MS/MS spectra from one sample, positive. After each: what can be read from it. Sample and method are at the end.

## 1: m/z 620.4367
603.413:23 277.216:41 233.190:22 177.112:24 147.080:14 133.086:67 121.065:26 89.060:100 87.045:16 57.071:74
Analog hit: Nonoxynol-9 | CCCCCCCCCc1ccc(OCCOCCOCCOCCOCCOCCOCCOCCOCCO)cc1 | [M+NH4]+ | delta -14.0157 | -CH2. Likely C32H58O10, observed as [M+NH4]+. Probably one CH2 fewer (demethylated form or lower homolog); the site is not known. The formula is firmer than the structure. tR 0.9 min. Energy setting: 40.
Assigned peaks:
- m/z 57.071 C4H9+
- m/z 87.045 C4H7O2+
- m/z 89.060 C4H9O2+
- m/z 121.065 C8H9O+
- m/z 133.086 C6H13O3+
- m/z 147.080 C10H11O+
- m/z 177.112 C8H17O4+
- m/z 233.190 C16H25O+
- m/z 277.216 C18H29O2+
- m/z 603.413 C32H59O10+ loss of NH3

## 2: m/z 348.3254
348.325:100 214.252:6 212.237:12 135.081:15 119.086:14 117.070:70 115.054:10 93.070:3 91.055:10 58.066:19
Composition C23H42NO+; not identified further. tR 0.8 min. Energy setting: 40.
Assigned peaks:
- m/z 58.066 C3H8N+
- m/z 91.055 C7H7+
- m/z 115.054 C9H7+
- m/z 117.070 C9H9+
- m/z 119.086 C9H11+
- m/z 135.081 C9H11O+
- m/z 212.237 C14H30N+
- m/z 348.325 precursor
Structure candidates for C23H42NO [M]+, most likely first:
- CCCCCCCCCCCC[N+](C)(C)C(C)C(O)c1ccccc1, p=23%
- not listed, p=77%

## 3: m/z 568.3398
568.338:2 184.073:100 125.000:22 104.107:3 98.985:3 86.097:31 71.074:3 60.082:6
lysophosphatidylcholine; LPC 22:6; C30H50NO7P; [M+H]+. tR 0.9 min. Energy setting: 40.
Assigned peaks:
- m/z 60.082 C3H10N+
- m/z 86.097 C5H12N+
- m/z 125.000 C2H6O4P+
- m/z 184.073 C5H15NO4P+
- m/z 568.338 precursor

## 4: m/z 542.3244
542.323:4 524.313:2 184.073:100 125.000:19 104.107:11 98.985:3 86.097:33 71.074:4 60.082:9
LPC 20:5, C28H48NO7P, [M+H]+; lysophosphatidylcholine by its class-specific fragments. tR 0.8 min. Energy setting: 40.
Assigned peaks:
- m/z 60.082 C3H10N+
- m/z 86.097 C5H12N+
- m/z 104.107 C5H14NO+
- m/z 125.000 C2H6O4P+
- m/z 184.073 C5H15NO4P+
- m/z 542.323 precursor

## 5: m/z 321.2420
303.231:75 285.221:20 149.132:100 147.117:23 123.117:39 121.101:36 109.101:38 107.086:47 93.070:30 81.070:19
Ion C20H33O3+, likely [M+H]+ of C20H32O3; structure open. tR 0.9 min. Energy setting: 40.
Assigned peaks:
- m/z 81.070 C6H9+
- m/z 93.070 C7H9+
- m/z 107.086 C8H11+
- m/z 109.101 C8H13+
- m/z 121.101 C9H13+
- m/z 123.117 C9H15+
- m/z 147.117 C11H15+
- m/z 149.132 C11H17+
- m/z 285.221 C20H29O+ loss of 2 H2O
- m/z 303.231 C20H31O2+ loss of H2O

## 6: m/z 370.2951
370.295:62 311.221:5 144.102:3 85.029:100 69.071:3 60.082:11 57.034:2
acylcarnitine; CAR 14:1; C21H39NO4; [M+H]+. tR 0.8 min. Energy setting: 40.
Assigned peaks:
- m/z 60.082 C3H10N+
- m/z 85.029 C4H5O2+
- m/z 311.221 C18H31O4+ loss of C3H9N
- m/z 370.295 precursor

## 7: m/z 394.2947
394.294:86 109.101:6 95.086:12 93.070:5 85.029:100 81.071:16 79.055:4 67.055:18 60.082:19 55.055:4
Fragments are those of a acylcarnitine. Mass fits CAR 16:3, C23H39NO4, as [M+H]+. tR 0.8 min. Energy setting: 40.
Assigned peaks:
- m/z 60.082 C3H10N+
- m/z 67.055 C5H7+
- m/z 79.055 C6H7+
- m/z 81.071 C6H9+
- m/z 85.029 C4H5O2+
- m/z 93.070 C7H9+
- m/z 95.086 C7H11+
- m/z 109.101 C8H13+
- m/z 394.294 precursor

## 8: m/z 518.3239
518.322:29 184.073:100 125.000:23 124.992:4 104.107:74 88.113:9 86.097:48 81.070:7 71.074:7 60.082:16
Level 3: LPC 18:3 | C26H48NO7P | [M+H]+. The chain is known only by its carbons and double bonds. tR 0.9 min. Energy setting: 40.
Assigned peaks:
- m/z 60.082 C3H10N+
- m/z 81.070 C6H9+
- m/z 86.097 C5H12N+
- m/z 88.113 C5H14N+
- m/z 104.107 C5H14NO+
- m/z 125.000 C2H6O4P+
- m/z 184.073 C5H15NO4P+
- m/z 518.322 precursor

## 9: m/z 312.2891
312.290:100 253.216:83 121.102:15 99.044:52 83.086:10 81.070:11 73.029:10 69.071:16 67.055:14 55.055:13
Ion C19H38NO2+, likely [M]+ of C19H38NO2; structure open. tR 0.9 min. Energy setting: 40.
Assigned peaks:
- m/z 55.055 C4H7+
- m/z 67.055 C5H7+
- m/z 69.071 C5H9+
- m/z 73.029 C3H5O2+
- m/z 81.070 C6H9+
- m/z 83.086 C6H11+
- m/z 99.044 C5H7O2+
- m/z 121.102 C9H13+
- m/z 253.216 C16H29O2+ loss of C3H9N
- m/z 312.290 precursor

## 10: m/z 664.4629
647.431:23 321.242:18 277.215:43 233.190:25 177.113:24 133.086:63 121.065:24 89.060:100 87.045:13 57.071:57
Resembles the [M+NH4]+ spectrum of Nonoxynol-9 (CCCCCCCCCc1ccc(OCCOCCOCCOCCOCCOCCOCCOCCOCCO)cc1, m/z 634.4525); the precursor differs by +CH2O. Likely C34H62O11, observed as [M+NH4]+. The link is tentative. tR 0.9 min. Energy setting: 40.
Assigned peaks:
- m/z 57.071 C4H9+
- m/z 87.045 C4H7O2+
- m/z 89.060 C4H9O2+
- m/z 121.065 C8H9O+
- m/z 133.086 C6H13O3+
- m/z 177.113 C8H17O4+
- m/z 321.242 C20H33O3+

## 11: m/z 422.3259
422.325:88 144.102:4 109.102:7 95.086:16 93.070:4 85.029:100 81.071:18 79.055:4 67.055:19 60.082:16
acylcarnitine; CAR 18:3; C25H43NO4; [M+H]+. tR 0.9 min. Energy setting: 40.
Assigned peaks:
- m/z 60.082 C3H10N+
- m/z 67.055 C5H7+
- m/z 81.071 C6H9+
- m/z 85.029 C4H5O2+
- m/z 95.086 C7H11+
- m/z 109.102 C8H13+
- m/z 144.102 C7H14NO2+
- m/z 422.325 precursor

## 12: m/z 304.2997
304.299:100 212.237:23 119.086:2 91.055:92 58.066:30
Composition C21H38N+; not identified further. tR 0.8 min. Energy setting: 40.
Assigned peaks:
- m/z 58.066 C3H8N+
- m/z 91.055 C7H7+
- m/z 212.237 C14H30N+ loss of C7H8
- m/z 304.299 precursor

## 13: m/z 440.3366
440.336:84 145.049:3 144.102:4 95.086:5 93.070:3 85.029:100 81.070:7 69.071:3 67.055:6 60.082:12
acylcarnitine; CAR 18:2;O; C25H45NO5; [M+H]+. tR 0.9 min. Energy setting: 40.
Assigned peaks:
- m/z 60.082 C3H10N+
- m/z 67.055 C5H7+
- m/z 81.070 C6H9+
- m/z 85.029 C4H5O2+
- m/z 95.086 C7H11+
- m/z 144.102 C7H14NO2+
- m/z 440.336 precursor

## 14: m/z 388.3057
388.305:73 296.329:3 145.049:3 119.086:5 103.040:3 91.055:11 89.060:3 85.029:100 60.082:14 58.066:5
[M+H]+ of CAR 14:0;O, C21H41NO5 (rule-based lipid annotation). The places of the oxygens and of any double bond are not determined. tR 0.8 min. Energy setting: 40.
Assigned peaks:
- m/z 58.066 C3H8N+
- m/z 60.082 C3H10N+
- m/z 85.029 C4H5O2+
- m/z 91.055 C7H7+
- m/z 119.086 C9H11+
- m/z 388.305 precursor

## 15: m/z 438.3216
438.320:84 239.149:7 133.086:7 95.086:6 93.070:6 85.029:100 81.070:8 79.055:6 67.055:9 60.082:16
acylcarnitine; CAR 18:3;O; C25H43NO5; [M+H]+. tR 0.8 min. Energy setting: 40.
Assigned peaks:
- m/z 60.082 C3H10N+
- m/z 67.055 C5H7+
- m/z 79.055 C6H7+
- m/z 81.070 C6H9+
- m/z 85.029 C4H5O2+
- m/z 93.070 C7H9+
- m/z 95.086 C7H11+
- m/z 438.320 precursor

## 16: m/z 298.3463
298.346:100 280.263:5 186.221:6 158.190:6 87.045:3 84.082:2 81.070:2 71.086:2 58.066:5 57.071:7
Composition C20H44N+; not identified further. tR 0.9 min. Energy setting: 40.
Assigned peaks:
- m/z 57.071 C4H9+
- m/z 58.066 C3H8N+
- m/z 71.086 C5H11+
- m/z 158.190 C10H24N+
- m/z 298.346 precursor

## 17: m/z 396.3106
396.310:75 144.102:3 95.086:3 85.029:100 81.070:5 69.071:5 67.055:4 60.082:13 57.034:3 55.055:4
Fragments are those of a acylcarnitine. Mass fits CAR 16:2, C23H41NO4, as [M+H]+. Double-bond position and branching are not determined. tR 0.8 min. Energy setting: 40.
Assigned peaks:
- m/z 60.082 C3H10N+
- m/z 69.071 C5H9+
- m/z 81.070 C6H9+
- m/z 85.029 C4H5O2+
- m/z 396.310 precursor

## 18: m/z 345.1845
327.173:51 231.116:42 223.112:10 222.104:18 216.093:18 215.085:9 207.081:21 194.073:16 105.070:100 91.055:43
Ion C24H25O2+, likely [M+H]+ of C24H24O2; structure open. tR 0.9 min. Energy setting: 40.
Assigned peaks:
- m/z 91.055 C7H7+
- m/z 105.070 C8H9+
- m/z 194.073 C14H10O+•
- m/z 207.081 C15H11O+
- m/z 215.085 C17H11+
- m/z 222.104 C16H14O+•
- m/z 223.112 C16H15O+
- m/z 231.116 C18H15+

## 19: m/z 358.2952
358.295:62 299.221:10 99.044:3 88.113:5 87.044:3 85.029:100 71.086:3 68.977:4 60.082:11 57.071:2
Fragments are those of a acylcarnitine. Mass fits CAR 13:0, C20H39NO4, as [M+H]+. tR 0.8 min. Energy setting: 40.
Assigned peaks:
- m/z 60.082 C3H10N+
- m/z 85.029 C4H5O2+
- m/z 88.113 C5H14N+
- m/z 299.221 C17H31O4+ loss of C3H9N
- m/z 358.295 precursor

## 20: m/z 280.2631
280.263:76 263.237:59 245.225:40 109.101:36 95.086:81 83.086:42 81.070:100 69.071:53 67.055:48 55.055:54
Composition C18H34NO+; not identified further. tR 0.9 min. Energy setting: 40.
Assigned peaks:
- m/z 55.055 C4H7+
- m/z 67.055 C5H7+
- m/z 69.071 C5H9+
- m/z 81.070 C6H9+
- m/z 83.086 C6H11+
- m/z 95.086 C7H11+
- m/z 109.101 C8H13+
- m/z 263.237 C18H31O+ loss of NH3
- m/z 280.263 precursor

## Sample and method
Organism or sample type: Mus musculus
Acquired on: Thermo Q Exactive Plus Orbitrap
Time: 3 days post-surgery
Genotype: Fgf21 floxed control (wild type)
Treatment: sham surgery (control)
Method: positive ion mode, reversed phase C18
Material: heart
Run details: timepoint: 3 Days
Project: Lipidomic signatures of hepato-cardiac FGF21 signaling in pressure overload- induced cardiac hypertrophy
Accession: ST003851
